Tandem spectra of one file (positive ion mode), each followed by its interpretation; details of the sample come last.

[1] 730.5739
peak_list = {95.0854: (6, "C7H11+"), 135.1170: (5, "C10H15+"), 266.2845: (5, "C18H36N+"), 294.3159: (7, "C20H40N+"), 311.2583: (5, "C19H35O3+"), 313.2745: (5, "C19H37O3+"), 339.2895: (100, "C21H39O3+"), 364.2616: (11, "C18H39NO4P+"), 367.3211: (69, "C23H43O3+"), 392.2930: (17, "C20H43NO4P+")}
Call: Ion formula C41H81NO7P+; adduct and structure open. Eluted at 61.6 min.

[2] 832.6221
peak_list = {93.0697: (10, "C7H9+"), 95.0854: (11, "C7H11+"), 119.0856: (11, "C9H11+"), 121.1012: (10, "C9H13+"), 184.0737: (27, "C5H15NO4P+"), 348.3628: (16, "C24H46N+"), 361.2740: (29, "C23H37O3+"), 387.2897: (100, "C25H39O3+"), 446.3395: (21, "C24H49NO4P+"), 472.3558: (13, "C26H51NO4P+")}
Call: Ion formula C49H87NO7P+; adduct and structure open. Eluted at 61.9 min.

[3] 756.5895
peak_list = {95.0854: (9, "C7H11+"), 109.1012: (6, "C8H13+"), 294.3157: (11, "C20H40N+"), 311.2584: (6, "C19H35O3+"), 337.2742: (7, "C21H37O3+"), 364.2619: (7, "C18H39NO4P+"), 365.3055: (100, "C23H41O3+"), 367.3210: (18, "C23H43O3+"), 392.2931: (16, "C20H43NO4P+"), 393.3365: (46, "C25H45O3+")}
Call: Ion formula C43H83NO7P+; adduct and structure open. Eluted at 62.0 min.

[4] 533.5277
peak_list = {95.0853: (71, "C7H11+"), 97.1010: (32, "C7H13+"), 109.1011: (100, "C8H13+"), 113.0596: (84, "C6H9O2+"), 123.0806: (33, "C8H11O+"), 123.1169: (91, "C9H15+"), 127.0753: (27, "C7H11O2+"), 137.0962: (39, "C9H13O+"), 137.1327: (67, "C10H17+"), 151.1483: (49, "C11H19+")}
Call: Ion formula C36H69O2+; adduct and structure open. Eluted at 62.0 min.

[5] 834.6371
peak_list = {91.0540: (20, "C7H7+"), 93.0697: (28, "C7H9+"), 95.0853: (27, "C7H11+"), 107.0854: (19, "C8H11+"), 119.0855: (20, "C9H11+"), 121.1012: (21, "C9H13+"), 184.0735: (49, "C5H15NO4P+"), 348.3626: (58, "C24H46N+"), 389.3054: (100, "C25H41O3+"), 446.3395: (30, "C24H49NO4P+")}
Call: Ion formula C49H89NO7P+; adduct and structure open. Eluted at 63.3 min.

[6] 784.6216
peak_list = {184.0735: (15, "C5H15NO4P+"), 311.2583: (8, "C19H35O3+"), 313.2741: (10, "C19H37O3+"), 339.2894: (62, "C21H39O3+"), 367.3209: (17, "C23H43O3+"), 390.2769: (16, "C20H41NO4P+"), 393.3364: (8, "C25H45O3+"), 395.3522: (100, "C25H47O3+"), 421.3679: (12, "C27H49O3+"), 446.3395: (11, "C24H49NO4P+")}
Call: [M+H]+ of PE O-40:3, C45H86NO7P. Eluted at 63.5 min.

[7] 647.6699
peak_list = {95.0854: (56, "C7H11+"), 97.1010: (69, "C7H13+"), 109.1012: (100, "C8H13+"), 111.1168: (64, "C8H15+"), 123.1169: (64, "C9H15+"), 125.1326: (20, "C9H17+"), 127.1119: (11, "C8H15O+"), 137.1327: (37, "C10H17+"), 151.1483: (42, "C11H19+"), 165.1640: (12, "C12H21+")}
Call: Formula only (level 4): C44H86O2, [M+H]+. Eluted at 64.0 min.

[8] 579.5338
peak_list = {95.0854: (48, "C7H11+"), 97.1011: (20, "C7H13+"), 109.1012: (37, "C8H13+"), 111.1168: (10, "C8H15+"), 123.1170: (21, "C9H15+"), 137.1328: (11, "C10H17+"), 151.1484: (5, "C11H19+"), 239.2375: (15, "C16H31O+"), 267.2687: (9, "C18H35O+"), 579.5352: (100, "C37H71O4+ precursor")}
Call: Ion formula C37H71O4+; adduct and structure open. Eluted at 64.1 min.

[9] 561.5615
peak_list = {95.0855: (65, "C7H11+"), 97.1012: (47, "C7H13+"), 109.1013: (100, "C8H13+"), 111.1169: (46, "C8H15+"), 123.1170: (92, "C9H15+"), 137.1328: (93, "C10H17+"), 151.1485: (49, "C11H19+"), 165.1643: (35, "C12H21+"), 183.1384: (49, "C11H19O2+"), 543.5510: (34, "C38H71O+ loss of H2O")}
Call: Best ion formula, uncertain: C38H73O2+. Eluted at 64.2 min.

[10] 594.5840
peak_list = {239.2376: (7, "C16H31O+"), 267.2687: (10, "C18H35O+"), 295.3001: (8, "C20H39O+"), 310.3111: (100, "C20H40NO+"), 311.3155: 17, 323.3315: (4, "C22H43O+"), 328.3214: (35, "C20H42NO2+"), 329.3248: 6}
Call: C38H76NO3+; most likely C38H75NO3 as [M+H]+. No structure assigned. Eluted at 64.6 min.
Candidates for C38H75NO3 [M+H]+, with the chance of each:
  0.18 2-(octadecanoylamino)ethyl octadecanoate, CCCCCCCCCCCCCCCCCC(=O)NCCOC(=O)CCCCCCCCCCCCCCCCC
  0.03 N-(2-hydroxyethyl)-N-octadecanoyloctadecanamide, CCCCCCCCCCCCCCCCCC(=O)N(CCO)C(=O)CCCCCCCCCCCCCCCCC
  0.79 other

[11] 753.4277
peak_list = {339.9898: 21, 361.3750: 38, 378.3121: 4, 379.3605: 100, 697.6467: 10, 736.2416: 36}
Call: No annotation. Eluted at 64.8 min.

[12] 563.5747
peak_list = {95.0854: (44, "C7H11+"), 97.1011: (35, "C7H13+"), 109.1012: (100, "C8H13+"), 111.1168: (24, "C8H15+"), 121.1013: (27, "C9H13+"), 123.1169: (54, "C9H15+"), 125.0962: (26, "C8H13O+"), 137.1327: (23, "C10H17+"), 149.1327: (42, "C11H17+"), 151.1484: (25, "C11H19+")}
Call: C38H75O2+; most likely C38H74O2 as [M+H]+. No structure assigned. Eluted at 64.8 min.

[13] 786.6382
peak_list = {95.0854: (5, "C7H11+"), 184.0738: (62, "C5H15NO4P+"), 257.2481: (5, "C16H33O2+"), 294.3160: (5, "C20H40N+"), 313.2745: (100, "C19H37O3+"), 376.3945: (8, "C26H50N+"), 392.2936: 11, 395.3528: (65, "C25H47O3+"), 423.3842: (11, "C27H51O3+"), 474.3715: (19, "C26H53NO4P+")}
Call: Ion formula C45H89NO7P+; adduct and structure open. Class: Glycerophospholipids. Eluted at 65.3 min.

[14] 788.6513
peak_list = {97.1010: (5, "C7H13+"), 125.0000: 4, 184.0736: (100, "C5H15NO4P+"), 185.0772: 4, 313.2742: (10, "C19H37O3+"), 314.2774: 13, 315.2801: 6, 395.3525: (5, "C25H47O3+"), 396.3558: 10, 397.3590: 7}
Call: Lipid: PC O-37:1 (C45H90NO7P, [M+H]+). Sum composition; the individual chains are not resolved. Eluted at 65.5 min.

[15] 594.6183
peak_list = {270.2793: (4, "C17H36NO+"), 280.3001: (6, "C19H38N+"), 284.2951: (10, "C18H38NO+"), 294.3154: (4, "C20H40N+"), 298.3108: (14, "C19H40NO+"), 312.3264: (19, "C20H42NO+"), 326.3420: (10, "C21H44NO+"), 340.3577: (10, "C22H46NO+"), 576.6079: (73, "C39H78NO+ loss of H2O"), 594.6168: (100, "C39H80NO2+ precursor")}
Call: C39H80NO2+; most likely C39H79NO2 as [M+H]+. No structure assigned. Eluted at 65.6 min.

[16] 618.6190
peak_list = {238.2533: (4, "C16H32N+"), 250.2534: (33, "C17H32N+"), 252.2690: (13, "C17H34N+"), 264.2687: (100, "C18H34N+"), 268.2638: (5, "C17H34NO+"), 282.2794: (16, "C18H36NO+")}
Call: Lipid: Cer 41:1;O2 (C41H81NO3, [M+H-H2O]+). Eluted at 65.8 min.

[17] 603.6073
peak_list = {95.0854: (72, "C7H11+"), 97.1010: (54, "C7H13+"), 109.1012: (100, "C8H13+"), 111.1168: (44, "C8H15+"), 123.1169: (90, "C9H15+"), 137.1327: (87, "C10H17+"), 151.1484: (50, "C11H19+"), 165.1641: (35, "C12H21+"), 183.1381: (32, "C11H19O2+"), 585.5989: (31, "C41H77O+ loss of H2O")}
Call: Best ion formula, uncertain: C41H79O2+. Another ion of the same compound would help confirm this. Eluted at 66.3 min.

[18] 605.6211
peak_list = {95.0854: (57, "C7H11+"), 97.1011: (55, "C7H13+"), 109.1012: (100, "C8H13+"), 111.1168: (47, "C8H15+"), 121.1013: (29, "C9H13+"), 123.1170: (63, "C9H15+"), 125.0962: (32, "C8H13O+"), 137.1327: (35, "C10H17+"), 149.1328: (56, "C11H17+"), 587.6114: (36, "C41H79O+ loss of H2O")}
Call: C41H81O2+; most likely C41H80O2 as [M+H]+. No structure assigned. Eluted at 66.5 min.

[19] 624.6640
peak_list = {267.2685: (13, "C18H35O+"), 268.2720: 11, 296.3313: (7, "C20H42N+"), 300.3263: (56, "C19H42NO+"), 323.3311: (8, "C22H43O+"), 324.3349: 10, 352.3944: (9, "C24H50N+"), 356.3891: (74, "C23H50NO+"), 606.6551: (8, "C41H84NO+ loss of H2O"), 624.6647: (100, "C41H86NO2+ precursor")}
Call: Formula only (level 4): C41H85NO2, [M+H]+. Eluted at 66.7 min.

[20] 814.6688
peak_list = {95.0854: (13, "C7H11+"), 97.1010: (9, "C7H13+"), 109.1012: (11, "C8H13+"), 184.0736: (100, "C5H15NO4P+"), 313.2742: (31, "C19H37O3+"), 339.2895: (45, "C21H39O3+"), 378.4099: (16, "C26H52N+"), 404.4250: (9, "C28H54N+"), 423.3834: (17, "C27H51O3+"), 451.4147: (10, "C29H55O3+")}
Call: Ion formula C47H93NO7P+; adduct and structure open. Eluted at 67.4 min.

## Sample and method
Organism or sample type: Homo sapiens
MS platform: LTQ Orbitrap Velos
Study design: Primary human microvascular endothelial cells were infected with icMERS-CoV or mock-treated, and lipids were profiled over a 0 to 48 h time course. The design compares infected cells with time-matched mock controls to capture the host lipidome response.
Sample: time: 24 h; method: lipidomics, positive mode, HSS T3 column, LTQ Orbitrap Velos; material: primary human microvascular endothelial cells; extract: MPLEx chloroform phase (lipids); treatment: mock infection
Data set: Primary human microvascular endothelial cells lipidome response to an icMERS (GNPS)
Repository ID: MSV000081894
